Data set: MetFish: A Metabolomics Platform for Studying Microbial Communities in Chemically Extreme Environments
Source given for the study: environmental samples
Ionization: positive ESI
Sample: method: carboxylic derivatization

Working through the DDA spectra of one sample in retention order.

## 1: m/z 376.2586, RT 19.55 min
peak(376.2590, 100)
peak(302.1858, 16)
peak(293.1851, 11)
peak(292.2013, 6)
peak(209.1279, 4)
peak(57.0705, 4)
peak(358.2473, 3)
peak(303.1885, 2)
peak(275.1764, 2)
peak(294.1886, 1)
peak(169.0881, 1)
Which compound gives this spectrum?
Unknown.

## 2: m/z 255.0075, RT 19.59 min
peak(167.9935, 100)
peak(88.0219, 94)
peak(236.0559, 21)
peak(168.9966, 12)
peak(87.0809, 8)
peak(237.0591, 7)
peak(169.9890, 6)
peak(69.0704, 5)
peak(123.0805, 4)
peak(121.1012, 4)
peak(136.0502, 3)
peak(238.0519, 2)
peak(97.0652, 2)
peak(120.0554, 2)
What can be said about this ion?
Fragments: 167.9935 C7H6NS2+, 88.0219 C3H6NS+. C10H11N2S3+; most likely C10H10N2S3 as [M+H]+. No structure assigned. Likely class: Benzothiazoles. Confidence 0.91.
Ranked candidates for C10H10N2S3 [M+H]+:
1,3-benzothiazol-2-yl N,N-dimethylcarbamodithioate, CN(C)C(=S)Sc1nc2ccccc2s1: 0.26
c1ccc2sc(SC3NCCS3)nc2c1 (in silico): 0.03
none of these: 0.71

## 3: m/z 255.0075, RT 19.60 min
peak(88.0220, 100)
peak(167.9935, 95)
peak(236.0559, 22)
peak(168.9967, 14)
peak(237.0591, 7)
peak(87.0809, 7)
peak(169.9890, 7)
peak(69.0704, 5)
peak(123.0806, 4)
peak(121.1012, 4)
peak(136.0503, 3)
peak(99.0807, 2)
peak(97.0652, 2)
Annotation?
Assigned ions: 167.9935 C7H6NS2+, 88.0220 C3H6NS+. C10H11N2S3+; most likely C10H10N2S3 as [M+H]+. No structure assigned. Likely class: Benzothiazoles. Confidence 0.91.
Ranked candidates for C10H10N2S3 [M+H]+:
1,3-benzothiazol-2-yl N,N-dimethylcarbamodithioate, CN(C)C(=S)Sc1nc2ccccc2s1: 0.26
c1ccc2sc(SC3NCCS3)nc2c1 (in silico): 0.03
none of these: 0.71

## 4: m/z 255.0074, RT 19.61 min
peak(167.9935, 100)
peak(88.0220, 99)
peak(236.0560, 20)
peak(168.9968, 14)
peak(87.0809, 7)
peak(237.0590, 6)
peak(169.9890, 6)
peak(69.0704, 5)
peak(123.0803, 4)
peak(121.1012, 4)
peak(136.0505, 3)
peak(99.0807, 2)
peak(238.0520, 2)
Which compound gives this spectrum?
C10H11N2S3+; most likely C10H10N2S3 as [M+H]+. No structure assigned. Likely class: Benzothiazoles. Confidence 0.91.
Ranked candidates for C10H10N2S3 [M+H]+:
1,3-benzothiazol-2-yl N,N-dimethylcarbamodithioate, CN(C)C(=S)Sc1nc2ccccc2s1: 0.26
c1ccc2sc(SC3NCCS3)nc2c1 (in silico): 0.03
none of these: 0.71

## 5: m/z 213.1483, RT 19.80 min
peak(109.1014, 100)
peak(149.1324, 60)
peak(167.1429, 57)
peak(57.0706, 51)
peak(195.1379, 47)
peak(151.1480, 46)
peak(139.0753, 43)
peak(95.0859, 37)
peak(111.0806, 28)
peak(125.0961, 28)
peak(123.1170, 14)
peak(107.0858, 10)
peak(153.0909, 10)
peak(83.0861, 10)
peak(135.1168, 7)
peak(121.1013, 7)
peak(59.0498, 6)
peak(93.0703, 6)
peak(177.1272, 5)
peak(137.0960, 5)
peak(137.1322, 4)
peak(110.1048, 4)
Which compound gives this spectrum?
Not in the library, but it fragments like 2-((1S)-1-Hydroxypentyl)-4-methoxy-2,3-dihydropyran-6-one (CCCCC(O)C1CC(OC)=CC(=O)O1) offset by -1.9793 = +CH2 -O. Ion C12H21O3+, neutral C12H20O3. Treat the relationship as a lead only.

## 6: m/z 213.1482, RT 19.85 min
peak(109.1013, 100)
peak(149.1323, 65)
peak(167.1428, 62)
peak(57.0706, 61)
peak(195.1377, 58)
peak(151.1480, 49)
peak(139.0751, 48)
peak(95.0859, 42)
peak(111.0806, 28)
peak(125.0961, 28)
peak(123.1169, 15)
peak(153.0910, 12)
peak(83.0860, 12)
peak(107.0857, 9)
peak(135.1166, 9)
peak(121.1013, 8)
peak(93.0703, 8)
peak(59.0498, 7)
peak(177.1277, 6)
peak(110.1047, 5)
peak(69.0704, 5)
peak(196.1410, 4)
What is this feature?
Fragment formulas: 195.1377 C12H19O2+, 167.1428 C11H19O+, 151.1480 C11H19+, 149.1323 C11H17+, 109.1013 C8H13+, 57.0706 C4H9+. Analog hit: 2-((1S)-1-Hydroxypentyl)-4-methoxy-2,3-dihydropyran-6-one | CCCCC(O)C1CC(OC)=CC(=O)O1 | [M+H]+ | delta -1.9793 | +CH2 -O. Likely C12H20O3, observed as [M+H]+. Treat the relationship as a lead only.

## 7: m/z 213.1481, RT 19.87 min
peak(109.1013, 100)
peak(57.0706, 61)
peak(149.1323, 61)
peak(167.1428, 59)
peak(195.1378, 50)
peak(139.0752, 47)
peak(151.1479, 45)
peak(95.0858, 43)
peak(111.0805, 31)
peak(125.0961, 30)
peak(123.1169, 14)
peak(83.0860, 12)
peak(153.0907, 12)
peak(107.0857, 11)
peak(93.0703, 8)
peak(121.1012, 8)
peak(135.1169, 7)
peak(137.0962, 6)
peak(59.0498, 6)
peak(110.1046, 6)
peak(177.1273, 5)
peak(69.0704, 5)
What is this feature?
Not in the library, but it fragments like 2-((1S)-1-Hydroxypentyl)-4-methoxy-2,3-dihydropyran-6-one (CCCCC(O)C1CC(OC)=CC(=O)O1) offset by -1.9793 = +CH2 -O. That gives C12H20O3 ([M+H]+). The link is tentative.

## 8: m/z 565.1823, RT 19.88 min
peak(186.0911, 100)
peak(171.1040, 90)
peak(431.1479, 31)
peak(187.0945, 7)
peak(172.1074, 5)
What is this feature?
No annotation.

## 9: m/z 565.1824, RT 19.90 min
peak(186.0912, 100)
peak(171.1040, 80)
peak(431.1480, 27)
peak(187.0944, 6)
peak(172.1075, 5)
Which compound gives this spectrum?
Unassigned.

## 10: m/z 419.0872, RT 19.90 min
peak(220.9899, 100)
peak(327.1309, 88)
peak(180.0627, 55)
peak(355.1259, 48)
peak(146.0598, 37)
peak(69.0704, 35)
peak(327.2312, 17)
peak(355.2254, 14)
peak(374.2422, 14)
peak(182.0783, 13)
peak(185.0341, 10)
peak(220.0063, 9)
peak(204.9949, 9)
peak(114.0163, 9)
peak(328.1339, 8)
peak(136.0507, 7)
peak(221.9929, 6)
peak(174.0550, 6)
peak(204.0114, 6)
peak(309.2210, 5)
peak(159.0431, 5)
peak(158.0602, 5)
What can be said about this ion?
No confident match or formula.

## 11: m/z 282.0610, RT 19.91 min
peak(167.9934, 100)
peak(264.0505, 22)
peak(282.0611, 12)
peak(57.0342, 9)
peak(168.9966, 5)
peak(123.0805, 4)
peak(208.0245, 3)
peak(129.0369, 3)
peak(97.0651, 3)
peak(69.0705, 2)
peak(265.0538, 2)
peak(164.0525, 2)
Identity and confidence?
Fragments: 167.9934 C7H6NS2+, 57.0342 C3H5O+. C13H16NO2S2+; most likely C13H15NO2S2 as [M+H]+. No structure assigned. Likely class: Benzothiazoles. Confidence 0.94.

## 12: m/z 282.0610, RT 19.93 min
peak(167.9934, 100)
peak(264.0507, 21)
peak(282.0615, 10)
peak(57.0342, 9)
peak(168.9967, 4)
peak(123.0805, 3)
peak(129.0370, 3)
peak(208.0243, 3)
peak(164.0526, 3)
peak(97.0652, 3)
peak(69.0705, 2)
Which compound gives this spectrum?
C13H16NO2S2+; most likely C13H15NO2S2 as [M+H]+. No structure assigned. Likely class: Benzothiazoles. Confidence 0.94.

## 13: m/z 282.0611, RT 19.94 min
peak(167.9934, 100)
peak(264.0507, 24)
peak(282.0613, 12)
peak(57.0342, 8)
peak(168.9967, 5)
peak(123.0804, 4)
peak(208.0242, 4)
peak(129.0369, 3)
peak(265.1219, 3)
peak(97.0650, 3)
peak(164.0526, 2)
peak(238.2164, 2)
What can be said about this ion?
C13H16NO2S2+; most likely C13H15NO2S2 as [M+H]+. No structure assigned. Confidence 0.94.

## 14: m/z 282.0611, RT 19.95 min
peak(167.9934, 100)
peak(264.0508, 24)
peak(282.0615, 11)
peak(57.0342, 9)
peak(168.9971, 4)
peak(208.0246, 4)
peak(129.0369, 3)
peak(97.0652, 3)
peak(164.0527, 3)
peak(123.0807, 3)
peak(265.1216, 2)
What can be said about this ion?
C13H16NO2S2+; most likely C13H15NO2S2 as [M+H]+. No structure assigned. Confidence 0.94.

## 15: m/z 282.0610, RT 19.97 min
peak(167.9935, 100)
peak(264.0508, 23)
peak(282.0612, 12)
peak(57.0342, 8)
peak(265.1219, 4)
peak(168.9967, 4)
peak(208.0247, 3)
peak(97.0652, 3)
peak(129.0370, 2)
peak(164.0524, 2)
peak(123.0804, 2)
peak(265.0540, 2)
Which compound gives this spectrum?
C13H16NO2S2+; most likely C13H15NO2S2 as [M+H]+. No structure assigned. Likely class: Benzothiazoles. Confidence 0.94.

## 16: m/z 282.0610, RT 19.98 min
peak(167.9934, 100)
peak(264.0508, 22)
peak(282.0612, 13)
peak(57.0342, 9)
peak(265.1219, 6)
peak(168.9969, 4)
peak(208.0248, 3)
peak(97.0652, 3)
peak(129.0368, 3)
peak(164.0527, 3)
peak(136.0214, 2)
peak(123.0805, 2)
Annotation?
Main product ions: 264.0508 C13H14NOS2+, 167.9934 C7H6NS2+. C13H16NO2S2+; most likely C13H15NO2S2 as [M+H]+. No structure assigned. Likely class: Benzothiazoles. Confidence 0.94.

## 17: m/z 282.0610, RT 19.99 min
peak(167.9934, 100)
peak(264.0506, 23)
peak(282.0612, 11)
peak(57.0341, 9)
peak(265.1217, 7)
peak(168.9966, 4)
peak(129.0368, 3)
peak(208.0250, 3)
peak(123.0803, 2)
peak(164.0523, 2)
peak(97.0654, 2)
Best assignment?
Peaks explained: 167.9934 C7H6NS2+, 57.0341 C3H5O+. C13H16NO2S2+; most likely C13H15NO2S2 as [M+H]+. No structure assigned. Likely class: Benzothiazoles. Confidence 0.94.

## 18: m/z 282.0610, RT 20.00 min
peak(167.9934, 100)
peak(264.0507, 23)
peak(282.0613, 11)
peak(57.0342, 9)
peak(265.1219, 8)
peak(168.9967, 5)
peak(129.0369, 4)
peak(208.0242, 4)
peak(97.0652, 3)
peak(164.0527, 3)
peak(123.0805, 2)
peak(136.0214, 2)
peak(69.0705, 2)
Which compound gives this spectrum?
C13H16NO2S2+; most likely C13H15NO2S2 as [M+H]+. No structure assigned. Confidence 0.94.

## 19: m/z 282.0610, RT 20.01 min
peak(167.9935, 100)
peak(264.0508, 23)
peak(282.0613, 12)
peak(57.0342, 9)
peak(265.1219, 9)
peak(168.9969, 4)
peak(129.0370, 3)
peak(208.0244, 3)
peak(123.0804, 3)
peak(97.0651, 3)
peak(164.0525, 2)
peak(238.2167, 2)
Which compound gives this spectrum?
C13H16NO2S2+; most likely C13H15NO2S2 as [M+H]+. No structure assigned. Likely class: Benzothiazoles. Confidence 0.94.

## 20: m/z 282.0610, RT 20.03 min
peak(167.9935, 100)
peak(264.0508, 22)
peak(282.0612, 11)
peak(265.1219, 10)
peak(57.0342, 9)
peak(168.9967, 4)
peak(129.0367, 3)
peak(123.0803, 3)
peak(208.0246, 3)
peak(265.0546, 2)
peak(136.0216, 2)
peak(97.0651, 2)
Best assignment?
C13H16NO2S2+; most likely C13H15NO2S2 as [M+H]+. No structure assigned. Likely class: Benzothiazoles. Confidence 0.94.

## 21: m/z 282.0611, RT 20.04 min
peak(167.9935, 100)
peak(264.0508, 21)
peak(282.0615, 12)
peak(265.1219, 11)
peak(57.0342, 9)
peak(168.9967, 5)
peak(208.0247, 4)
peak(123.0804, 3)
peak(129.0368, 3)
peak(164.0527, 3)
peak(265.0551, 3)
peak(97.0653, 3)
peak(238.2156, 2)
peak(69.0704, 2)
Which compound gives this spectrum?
C13H16NO2S2+; most likely C13H15NO2S2 as [M+H]+. No structure assigned. Confidence 0.94.

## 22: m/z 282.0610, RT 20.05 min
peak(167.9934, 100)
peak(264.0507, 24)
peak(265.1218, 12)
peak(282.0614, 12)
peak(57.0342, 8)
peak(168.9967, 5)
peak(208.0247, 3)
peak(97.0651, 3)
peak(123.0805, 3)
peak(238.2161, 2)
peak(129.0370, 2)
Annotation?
C13H16NO2S2+; most likely C13H15NO2S2 as [M+H]+. No structure assigned. Likely class: Benzothiazoles. Confidence 0.94.

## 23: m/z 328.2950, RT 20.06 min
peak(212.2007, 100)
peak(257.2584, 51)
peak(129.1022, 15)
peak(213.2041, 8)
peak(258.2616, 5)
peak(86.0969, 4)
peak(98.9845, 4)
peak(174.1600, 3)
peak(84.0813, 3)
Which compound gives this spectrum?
Not annotated.

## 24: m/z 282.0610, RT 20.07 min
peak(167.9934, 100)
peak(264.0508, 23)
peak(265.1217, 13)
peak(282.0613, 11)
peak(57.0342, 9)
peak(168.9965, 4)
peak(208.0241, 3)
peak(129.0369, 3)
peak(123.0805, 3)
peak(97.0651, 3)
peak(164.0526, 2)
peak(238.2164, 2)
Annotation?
Main product ions: 167.9934 C7H6NS2+, 57.0342 C3H5O+. C13H16NO2S2+; most likely C13H15NO2S2 as [M+H]+. No structure assigned. Confidence 0.94.

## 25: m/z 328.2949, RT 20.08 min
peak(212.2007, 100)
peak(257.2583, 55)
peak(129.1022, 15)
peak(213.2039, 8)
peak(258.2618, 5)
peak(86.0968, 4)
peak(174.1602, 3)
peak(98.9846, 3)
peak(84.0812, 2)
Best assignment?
No confident match or formula.
